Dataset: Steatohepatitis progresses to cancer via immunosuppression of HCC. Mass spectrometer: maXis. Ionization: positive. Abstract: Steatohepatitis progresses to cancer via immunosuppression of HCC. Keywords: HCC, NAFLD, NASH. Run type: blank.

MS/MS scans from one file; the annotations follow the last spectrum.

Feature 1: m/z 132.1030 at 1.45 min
m/z 84.954  7 / 86.095  69 (C5H12N+ (CH2O2 lost)) / 89.016  7 / 97.024  9 / 120.026  13 / 127.041  6 / 132.102  100 (C6H14NO2+ precursor).
Feature 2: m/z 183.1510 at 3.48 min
m/z 85.065  4 (C5H9O+ (C5H10N2 lost)) / 90.982  4 / 97.970  5 / 100.077  2 / 123.117  2 / 130.999  2 / 137.985  2 / 138.912  5 / 141.033  3 / 141.961  15 / 156.139  100 (C9H18NO+ (HCN lost)) / 156.977  2 / 157.144  8 / 159.970  15 / 164.940  4 / 166.012  3 / 170.008  4 / 174.992  6 / 177.959  4 / 179.986  3 / 183.151  73 (C10H19N2O+ precursor).
Feature 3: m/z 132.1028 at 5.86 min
m/z 86.096  100 (C5H12N+ (CH2O2 lost)) / 87.101  3 / 100.990  3 / 101.986  2 / 112.033  3 / 124.023  4 / 132.102  90 (C6H14NO2+ precursor).

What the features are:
1 (132.1030): C6H14NO2+; most likely C6H13NO2 as [M+H]+. No structure assigned.
Chance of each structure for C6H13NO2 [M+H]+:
0.11 Leucine, CC(C)CC(N)C(=O)O
0.05 Isoleucine, CCC(C)C(N)C(=O)O
0.84 none of these
2 (183.1510): C10H19N2O+; most likely C10H18N2O as [M+H]+. No structure assigned.
Chance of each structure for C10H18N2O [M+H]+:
0.04 2-methyl-2-(oxolan-2-ylmethylamino)butanenitrile, CCC(C)(C#N)NCC1CCCO1
0.03 2-(oxolan-2-ylmethylamino)pentanenitrile, CCCC(C#N)NCC1CCCO1
0.03 CN(CC1CCCO1)C(C)(C)C#N
0.90 none of these
3 (132.1028): C6H14NO2+; most likely C6H13NO2 as [M+H]+. No structure assigned. (p = 0.99).
Chance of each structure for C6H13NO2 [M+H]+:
0.12 Leucine, CC(C)CC(N)C(=O)O
0.04 Isoleucine, CCC(C)C(N)C(=O)O
0.84 none of these
